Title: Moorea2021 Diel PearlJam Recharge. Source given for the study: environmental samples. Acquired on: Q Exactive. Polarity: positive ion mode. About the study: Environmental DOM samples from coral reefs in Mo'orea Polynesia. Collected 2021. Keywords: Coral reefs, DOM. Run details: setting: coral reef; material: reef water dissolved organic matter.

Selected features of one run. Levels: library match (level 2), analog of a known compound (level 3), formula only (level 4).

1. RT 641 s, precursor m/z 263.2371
81.070; 61 (C6H9+ (C12H22O lost)) / 91.054; 28 (C7H7+ (C11H24O lost)) / 93.070; 28 (C7H9+ (C11H22O lost)) / 95.086; 72 (C7H11+ (C11H20O lost)) / 105.070; 21 (C8H9+ (C10H22O lost)) / 107.086; 35 (C8H11+ (C10H20O lost)) / 109.101; 58 (C8H13+ (C10H18O lost)) / 119.085; 24 (C9H11+ (C9H20O lost)) /
121.101; 32 (C9H13+ (C9H18O lost)) / 123.117; 21 (C9H15+ (C9H16O lost)) / 133.101; 31 (C10H13+ (C8H18O lost)) / 135.117; 22 (C10H15+ (C8H16O lost)) / 147.117; 25 (C11H15+ (C7H16O lost)) / 149.133; 24 (C11H17+ (C7H14O lost)) / 157.101; 18 / 161.132; 24 (C12H17+ (C6H14O lost)) /
163.148; 20 (C12H19+ (C6H12O lost)) / 175.148; 21 (C13H19+ (C5H12O lost)) / 221.133; 19 / 245.190; 21 / 245.226; 42 (C18H29+ (H2O lost)) / 263.237; 100 (C18H31O+ (precursor))
Interpretation: The ion is C18H31O+.

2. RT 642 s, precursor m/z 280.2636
81.070; 94 (C6H9+ (C12H25NO lost)) / 83.086; 48 (C6H11+ (C12H23NO lost)) / 91.054; 17 (C7H7+ (C11H27NO lost)) / 93.070; 26 (C7H9+ (C11H25NO lost)) / 95.086; 100 (C7H11+ (C11H23NO lost)) / 97.101; 40 (C7H13+ (C11H21NO lost)) / 100.076; 17 (C5H10NO+ (C13H24 lost)) / 107.086; 27 (C8H11+ (C10H23NO lost)) /
109.101; 69 (C8H13+ (C10H21NO lost)) / 119.086; 27 (C9H11+ (C9H23NO lost)) / 121.101; 32 (C9H13+ (C9H21NO lost)) / 123.117; 34 (C9H15+ (C9H19NO lost)) / 133.101; 38 (C10H13+ (C8H21NO lost)) / 135.117; 24 (C10H15+ (C8H19NO lost)) / 147.117; 29 (C11H15+ (C7H19NO lost)) / 149.024; 30 /
149.133; 18 (C11H17+ (C7H17NO lost)) / 150.027; 30 / 161.133; 24 / 245.227; 71 (C18H29+ (H2O + NH3 lost)) / 263.237; 61 (C18H31O+ (NH3 lost)) / 280.263; 41 (C18H34NO+ (precursor))
Interpretation: The ion is C18H34NO+.

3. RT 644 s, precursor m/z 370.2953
81.070; 6 (C6H9+) / 89.060; 24 / 93.070; 10 (C7H9+) / 95.086; 8 (C7H11+) / 107.086; 4 (C8H11+) / 109.101; 7 (C8H13+) / 121.065; 71 (C8H9O+) / 121.101; 5 (C9H13+) /
133.086; 15 / 139.075; 5 (C8H11O2+) / 147.080; 5 (C10H11O+) / 165.091; 47 (C10H13O2+) / 191.143; 5 (C13H19O+ (C8H21NO3 lost)) / 227.128; 100 (C12H19O4+ (C9H21N lost)) / 303.232; 4 (C20H31O2+ (CH9NO2 lost)) / 325.330; 24
Interpretation: C21H40NO4+; most likely C21H36O4 as [M+NH4]+. No structure assigned.

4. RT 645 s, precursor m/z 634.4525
85.101; 19 (C6H13+) / 87.044; 19 (C4H7O2+) / 89.060; 100 (C4H9O2+) / 121.065; 21 (C8H9O+) / 131.070; 7 (C6H11O3+) / 133.086; 74 (C6H13O3+) / 135.081; 6 (C9H11O+) / 147.080; 10 (C10H11O+) /
149.096; 9 (C10H13O+) / 163.112; 4 (C11H15O+) / 165.091; 12 (C10H13O2+) / 175.097; 4 (C8H15O4+) / 177.113; 17 (C8H17O4+) / 209.118; 5 (C12H17O3+) / 247.206; 27 (C17H27O+) / 291.232; 40 (C19H31O2+) /
335.259; 6 (C21H35O3+) / 617.425; 13 (C33H61O10+ (NH3 lost)) / 634.451; 5 (C33H64NO10+ (precursor))
Interpretation: Level 2: Nonoxynol-9 | C33H60O10 | [M+NH4]+ | CCCCCCCCCc1ccc(OCCOCCOCCOCCOCCOCCOCCOCCOCCO)cc1 Regioisomers cannot be ruled out by MS2. (Benzenoids > Phenol ethers)

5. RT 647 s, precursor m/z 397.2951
85.101; 27 (C6H13+) / 89.060; 63 / 93.070; 16 (C7H9+) / 95.049; 6 (C6H7O+) / 109.101; 8 (C8H13+) / 121.065; 100 (C8H9O+) / 133.086; 28 / 147.081; 8 (C10H11O+) /
165.091; 57 (C10H13O2+) / 177.113; 6 / 183.102; 5 (C10H15O3+) / 209.117; 14 (C12H17O3+ (C11H24O2 lost)) / 247.206; 7 (C17H27O+ (C6H14O4 lost)) / 271.154; 57 (C14H23O5+ (C9H18 lost)) / 291.233; 6 (C19H31O2+ (C4H10O3 lost))
Interpretation: The ion is C23H41O5+.

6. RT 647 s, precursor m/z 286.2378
81.070; 6 (C6H9+) / 104.071; 100 (C4H10NO2+ (C12H22O lost)) / 109.102; 4 (C8H13+ (C8H19NO3 lost)) / 112.112; 4 (C7H14N+ (C9H18O3 lost)) / 128.071; 5 (C6H10NO2+ (C10H22O lost)) / 130.123; 6 (C7H16NO+ (C9H16O2 lost)) / 156.102; 40 (C8H14NO2+ (C8H18O lost)) / 186.186; 17 (C11H24NO+ (C5H8O2 lost)) /
241.236; 5
Interpretation: C16H32NO3+; most likely C16H31NO3 as [M+H]+. No structure assigned.

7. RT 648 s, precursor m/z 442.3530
81.070; 9 (C6H9+) / 83.086; 10 (C6H11+) / 85.102; 7 (C6H13+) / 89.060; 48 / 93.070; 16 (C7H9+) / 95.050; 7 (C6H7O+) / 95.086; 12 (C7H11+) / 107.086; 10 (C8H11+) /
109.102; 10 (C8H13+) / 121.065; 42 (C8H9O+) / 121.102; 8 (C9H13+) / 133.086; 25 / 133.102; 8 (C10H13+) / 165.091; 31 (C10H13O2+) / 183.102; 7 (C10H15O3+) / 199.134; 12 (C11H19O3+) /
209.118; 11 (C12H17O3+) / 270.243; 23 (C16H32NO2+ (C9H16O3 lost)) / 271.154; 100 (C14H23O5+ (C11H25N lost)) / 316.182; 7 / 397.298; 18 / 442.354; 45 (C25H48NO5+ (precursor))
Interpretation: The ion is C25H48NO5+.

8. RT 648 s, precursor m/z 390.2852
83.086; 26 (C6H11+) / 111.081; 31 (C7H11O+) / 125.096; 4 (C8H13O+) / 139.076; 27 (C8H11O2+) / 143.107; 9 (C8H15O2+) / 153.128; 5 (C10H17O+) / 157.086; 25 (C8H13O3+) / 171.102; 13 (C9H15O3+) /
187.133; 13 (C10H19O3+) / 189.112; 100 (C9H17O4+) / 203.128; 5 (C10H19O4+ (C10H21NO2 lost)) / 359.243; 14 (C19H35O6+ (CH5N lost))
Interpretation: The ion is C20H40NO6+.

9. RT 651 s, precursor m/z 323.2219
81.070; 100 (C6H9+) / 93.070; 24 (C7H9+) / 95.086; 51 (C7H11+) / 107.086; 26 (C8H11+) / 109.101; 38 (C8H13+) / 111.044; 22 (C6H7O2+) / 123.117; 14 (C9H15+) / 125.097; 15 (C8H13O+ (C11H18O3 lost)) /
127.112; 10 (C8H15O+ (C11H16O3 lost)) / 133.101; 49 (C10H13+ (C9H18O4 lost)) / 135.081; 12 (C9H11O+ (C10H20O3 lost)) / 137.132; 80 (C10H17+ (C9H14O4 lost)) / 151.112; 70 (C10H15O+ (C9H16O3 lost)) / 153.091; 9 (C9H13O2+ (C10H18O2 lost)) / 165.091; 32 (C10H13O2+ (C9H18O2 lost)) / 169.122; 34 (C10H17O2+ (C9H14O2 lost)) /
171.102; 16 (C9H15O3+ (C10H16O lost)) / 187.133; 34 (C10H19O3+ (C9H12O lost)) / 193.123; 16 (C12H17O2+ (C7H14O2 lost)) / 245.190; 13 (C17H25O+ (C2H6O3 lost)) / 263.200; 12 (C17H27O2+ (C2H4O2 lost)) / 291.196; 94 (C18H27O3+ (CH4O lost))
Interpretation: The ion is C19H31O4+.

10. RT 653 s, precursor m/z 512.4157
89.060; 100 (C4H9O2+) / 133.086; 79 (C6H13O3+) / 177.112; 18 (C8H17O4+) / 239.149; 5 (C10H23O6+) / 283.175; 4 (C12H27O7+) / 327.202; 53 (C14H31O8+ (C12H27N lost))
Interpretation: C26H58NO8+; most likely C26H54O8 as [M+NH4]+. No structure assigned. Likely class: Organooxygen compounds.
Chance of each structure for C26H54O8 [M+NH4]+: Dodecylheptaglycol, CCCCCCCCCCCCOCCOCCOCCOCCOCCOCCOCCO (0.30) | CCCCCCCCCCC(C)OCCOCCOCCOCCOCCOCCOCCO (in silico) (0.05) | none of these (0.65)

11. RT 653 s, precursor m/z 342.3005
81.070; 23 (C6H9+) / 83.086; 19 (C6H11+) / 85.065; 13 (C5H9O+) / 95.086; 52 (C7H11+) / 109.101; 32 (C8H13+) / 111.117; 10 (C8H15+) / 127.112; 54 (C8H15O+) / 153.091; 13 (C9H13O2+ (C11H27NO lost)) /
154.095; 10 / 161.133; 44 (C12H17+ (C8H23NO3 lost)) / 163.148; 35 (C12H19+ (C8H21NO3 lost)) / 179.143; 29 (C12H19O+ (C8H21NO2 lost)) / 181.159; 16 (C12H21O+ (C8H19NO2 lost)) / 197.154; 23 (C12H21O2+ (C8H19NO lost)) / 198.185; 100 (C12H24NO+ (C8H16O2 lost)) / 214.180; 91 (C12H24NO2+ (C8H16O lost)) /
215.163; 21 (C12H23O3+ (C8H17N lost)) / 216.196; 10 (C12H26NO2+ (C8H14O lost)) / 270.243; 12 (C16H32NO2+ (C4H8O lost)) / 307.265; 18 / 325.273; 21 (C20H37O3+ (NH3 lost)) / 342.301; 25 (C20H40NO3+ (precursor))
Interpretation: The ion is C20H40NO3+.

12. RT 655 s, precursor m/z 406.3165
95.086; 9 (C7H11+) / 103.075; 17 (C5H11O2+) / 127.112; 8 (C8H15O+) / 129.127; 4 (C8H17O+) / 169.122; 15 (C10H17O2+) / 185.117; 100 (C10H17O3+) / 245.175; 7 (C13H25O4+ (C8H19NO2 lost)) / 261.170; 5 (C13H25O5+ (C8H19NO lost)) /
313.238; 17 (C18H33O4+ (C3H11NO2 lost))
Interpretation: C21H44NO6+; most likely C21H40O6 as [M+NH4]+. No structure assigned. Likely class: Fatty Acyls.

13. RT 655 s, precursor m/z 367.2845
95.049; 100 (C6H7O+) / 97.065; 27 (C6H9O+) / 109.101; 7 (C8H13+) / 111.117; 10 (C8H15+) / 113.060; 81 (C6H9O2+) / 119.086; 7 (C9H11+) / 121.101; 24 (C9H13+) / 129.127; 6 (C8H17O+) /
145.101; 9 (C11H13+) / 159.117; 5 (C12H15+) / 161.133; 5 (C12H17+) / 163.112; 4 (C11H15O+) / 185.133; 10 (C14H17+ (C8H22O4 lost)) / 203.143; 14 / 221.154; 29 (C14H21O2+ (C8H18O2 lost)) / 223.169; 7 (C14H23O2+ (C8H16O2 lost)) /
239.164; 6 (C14H23O3+ (C8H16O lost))
Interpretation: The ion is C22H39O4+.

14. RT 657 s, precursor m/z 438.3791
85.101; 32 (C6H13+) / 89.060; 100 / 95.049; 35 (C6H7O+) / 95.085; 4 (C7H11+) / 97.101; 4 (C7H13+) / 111.117; 7 (C8H15+) / 113.060; 33 (C6H9O2+) / 121.101; 10 (C9H13+) /
133.086; 77 / 151.096; 6 (C6H15O4+) / 177.112; 11 / 195.122; 5 / 203.143; 7 (C14H19O+) / 221.154; 42 (C14H21O2+) / 239.145; 45 / 239.166; 19 /
421.353; 52 (C23H49O6+ (NH3 lost))
Interpretation: C23H52NO6+; most likely C23H48O6 as [M+NH4]+. No structure assigned. Likely class: Organooxygen compounds.
Chance of each structure for C23H48O6 [M+NH4]+: 2-[2-[2-[2-(2-tridecoxyethoxy)ethoxy]ethoxy]ethoxy]ethanol, CCCCCCCCCCCCCOCCOCCOCCOCCOCCO (0.30) | none of these (0.70)

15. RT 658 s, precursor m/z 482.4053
85.101; 28 (C6H13+) / 89.060; 100 / 111.117; 4 (C8H15+) / 133.086; 74 / 177.112; 20 / 195.123; 5 (C8H19O5+) / 225.061; 5 / 239.149; 4 (C10H23O6+) /
283.175; 32 (C12H27O7+ (C13H29N lost)) / 301.059; 8 / 357.071; 5 / 465.379; 34 (C25H53O7+ (NH3 lost))
Interpretation: C25H56NO7+; most likely C25H52O7 as [M+NH4]+. No structure assigned. Likely class: Organooxygen compounds.
Chance of each structure for C25H52O7 [M+NH4]+: CCCCCCCCCCCCCOCCOCCOCCOCCOCCOCCO (0.30) | CC(C)CCCCCCCCCCOCCOCCOCCOCCOCCOCCO (0.09) | none of these (0.61)

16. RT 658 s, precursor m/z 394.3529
81.070; 4 (C6H9+) / 85.065; 6 (C5H9O+) / 85.101; 38 (C6H13+) / 89.060; 100 / 95.049; 6 (C6H7O+) / 107.071; 6 (C4H11O3+) / 111.116; 4 (C8H15+) / 113.060; 7 (C6H9O2+) /
133.086; 54 / 149.023; 16 / 151.097; 7 (C6H15O4+) / 177.113; 12 / 195.123; 83 (C8H19O5+ (C13H29N lost)) / 377.326; 73 (C21H45O5+ (NH3 lost))
Interpretation: C21H48NO5+; most likely C21H44O5 as [M+NH4]+. No structure assigned. Likely class: Organooxygen compounds.
Chance of each structure for C21H44O5 [M+NH4]+: 2-[2-[2-(2-tridecoxyethoxy)ethoxy]ethoxy]ethanol, CCCCCCCCCCCCCOCCOCCOCCOCCO (0.39) | 2-[2-[2-[2-(11-methyldodecoxy)ethoxy]ethoxy]ethoxy]ethanol, CC(C)CCCCCCCCCCOCCOCCOCCOCCO (0.11) | CCCCCCCCCC(C)CCOCCOCCOCCOCCO (in silico) (0.03) | none of these (0.47)

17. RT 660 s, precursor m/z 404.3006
83.049; 23 (C5H7O+) / 83.086; 12 (C6H11+) / 95.085; 21 (C7H11+) / 97.065; 21 (C6H9O+) / 101.060; 23 (C5H9O2+) / 109.101; 16 (C8H13+) / 111.044; 100 (C6H7O2+) / 111.080; 11 (C7H11O+) /
115.076; 54 (C6H11O2+) / 129.055; 67 (C6H9O3+) / 139.076; 10 (C8H11O2+) / 143.070; 85 (C7H11O3+) / 147.065; 21 (C6H11O4+) / 161.081; 96 (C7H13O4+) / 169.123; 9 (C10H17O2+) / 171.102; 13 (C9H15O3+) /
177.164; 14 (C13H21+) / 195.174; 19 (C13H23O+) / 201.149; 44 (C11H21O3+) / 227.201; 18 (C14H27O2+ (C7H15NO4 lost)) / 229.180; 12 (C13H25O3+ (C8H17NO3 lost)) / 243.196; 13 (C14H27O3+ (C7H15NO3 lost))
Interpretation: C21H42NO6+; most likely C21H38O6 as [M+NH4]+. No structure assigned.

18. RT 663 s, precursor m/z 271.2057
107.086; 3 (C8H11+ (C11H16O lost)) / 109.101; 53 (C8H13+ (C11H14O lost)) / 159.081; 3 (C11H11O+ (C8H16 lost)) / 159.117; 4 (C12H15+ (C7H12O lost)) / 161.096; 9 (C11H13O+ (C8H14 lost)) / 163.112; 8 (C11H15O+ (C8H12 lost)) / 173.096; 3 (C12H13O+ (C7H14 lost)) / 187.112; 44 (C13H15O+ (C6H12 lost)) /
197.133; 3 (C15H17+ (C4H10O lost)) / 201.128; 3 (C14H17O+ (C5H10 lost)) / 215.143; 10 (C15H19O+ (C4H8 lost)) / 229.159; 2 (C16H21O+ (C3H6 lost)) / 243.212; 3 (C18H27+ (CO lost)) / 253.195; 6 (C19H25+ (H2O lost)) / 271.206; 100 (C19H27O+ (precursor))
Interpretation: The ion is C19H27O+.

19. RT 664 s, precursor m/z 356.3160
81.070; 16 (C6H9+) / 83.086; 18 (C6H11+) / 95.086; 35 (C7H11+) / 97.101; 20 (C7H13+) / 109.101; 41 (C8H13+) / 111.081; 8 (C7H11O+) / 111.117; 14 (C8H15+) / 119.086; 9 (C9H11+) /
121.101; 8 (C9H13+) / 127.112; 52 (C8H15O+) / 133.101; 10 (C10H13+) / 135.117; 9 (C10H15+) / 175.148; 50 (C13H19+ (C8H23NO3 lost)) / 177.164; 23 (C13H21+ (C8H21NO3 lost)) / 193.159; 28 (C13H21O+ (C8H21NO2 lost)) / 195.174; 19 (C13H23O+ (C8H19NO2 lost)) /
211.169; 15 (C13H23O2+ (C8H19NO lost)) / 212.201; 100 (C13H26NO+ (C8H16O2 lost)) / 228.196; 75 (C13H26NO2+ (C8H16O lost)) / 284.258; 9 (C17H34NO2+ (C4H8O lost)) / 339.290; 10 (C21H39O3+ (NH3 lost)) / 356.316; 21 (C21H42NO3+ (precursor))
Interpretation: The ion is C21H42NO3+.

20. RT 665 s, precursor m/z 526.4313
89.060; 100 / 133.086; 75 / 177.112; 15 / 239.149; 5 (C10H23O6+) / 327.202; 43 (C14H31O8+ (C13H29N lost))
Interpretation: C27H60NO8+; most likely C27H56O8 as [M+NH4]+. No structure assigned. Likely class: Organooxygen compounds.
Chance of each structure for C27H56O8 [M+NH4]+: CCCCCCCCCCCCCOCCOCCOCCOCCOCCOCCOCCO (0.19) | CCCCCCCCCCCC(C)OCCOCCOCCOCCOCCOCCOCCO (in silico) (0.10) | none of these (0.71)

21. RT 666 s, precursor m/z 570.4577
89.060; 100 (C4H9O2+) / 133.086; 71 (C6H13O3+) / 177.112; 21 (C8H17O4+) / 371.228; 30 (C16H35O9+ (C13H29N lost))
Interpretation: C29H64NO9+; most likely C29H60O9 as [M+NH4]+. No structure assigned. Likely class: Organooxygen compounds.
Chance of each structure for C29H60O9 [M+NH4]+: CCCCCCCCCCCC(C)OCCOCCOCCOCCOCCOCCOCCOCCO (0.26) | CCCCCCCCCCCCCOCCOCCOCCOCCOCCOCCOCCOCCO (0.14) | CCCCCCCCCCC(CC)OCCOCCOCCOCCOCCOCCOCCOCCO (in silico) (0.04) | CCCCCCC(CCCCCC)OCCOCCOCCOCCOCCOCCOCCOCCO (in silico) (0.03) | none of these (0.53)

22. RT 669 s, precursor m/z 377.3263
89.060; 100 / 95.086; 4 (C7H11+) / 107.070; 9 (C4H11O3+) / 133.086; 52 / 151.097; 13 (C6H15O4+) / 177.112; 10 / 195.123; 76 (C8H19O5+ (C13H26 lost)) / 223.133; 4
Interpretation: C21H45O5+; most likely C21H44O5 as [M+H]+. No structure assigned. Likely class: Organooxygen compounds.
Chance of each structure for C21H44O5 [M+H]+: 2-[2-[2-(2-tridecoxyethoxy)ethoxy]ethoxy]ethanol, CCCCCCCCCCCCCOCCOCCOCCOCCO (0.46) | 2-[2-[2-[2-(11-methyldodecoxy)ethoxy]ethoxy]ethoxy]ethanol, CC(C)CCCCCCCCCCOCCOCCOCCOCCO (0.03) | none of these (0.51)

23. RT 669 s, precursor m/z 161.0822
79.029; 18 (C4H3N2+ (C4H6N2 lost)) / 93.045; 21 (C5H5N2+ (C3H4N2 lost)) / 95.060; 4 (C5H7N2+ (C3H2N2 lost)) / 107.061; 4 (C6H7N2+ (C2H2N2 lost)) / 119.060; 4 (C7H7N2+ (CH2N2 lost)) / 120.056; 69 (C6H6N3+ (C2H3N lost)) / 121.064; 88 (C6H7N3+•) / 134.071; 14 (C7H8N3+ (HCN lost)) /
138.066; 13 / 161.082; 100 (C8H9N4+ (precursor))
Interpretation: The ion is C8H9N4+.

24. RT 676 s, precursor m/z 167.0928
125.082; 100 (C5H9N4+ (C2H2O lost)) / 150.103; 6 / 167.093; 13 (C7H11N4O+ (precursor))
Interpretation: C7H11N4O+; most likely C7H10N4O as [M+H]+. No structure assigned. Likely class: Organonitrogen compounds.
Chance of each structure for C7H10N4O [M+H]+: CC(=O)Nc1nc(C)nc(C)n1 (in silico) (0.06) | CC(=O)Nc1nnc(C)c(C)n1 (in silico) (0.05) | N-[6-(methylamino)pyrimidin-4-yl]acetamide, CNc1cc(NC(C)=O)ncn1 (0.04) | none of these (0.85)

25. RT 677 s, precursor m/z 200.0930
77.014; 5 (C4HN2+ (C6H9N3 lost)) / 105.045; 4 (C6H5N2+ (C4H5N3 lost)) / 109.040; 39 / 118.040; 75 (C6H4N3+ (C4H6N2 lost)) / 120.056; 5 (C6H6N3+ (C4H4N2 lost)) / 122.071; 5 (C6H8N3+ (C4H2N2 lost)) / 132.056; 17 (C7H6N3+ (C3H4N2 lost)) / 133.064; 22 (C7H7N3+•) /
136.051; 96 / 150.066; 5 / 159.067; 89 (C8H7N4+ (C2H3N lost)) / 160.075; 100 (C8H8N4+•) / 173.082; 14 (C9H9N4+ (HCN lost)) / 177.077; 6 / 200.093; 83 (C10H10N5+ (precursor))
Interpretation: The ion is C10H10N5+.
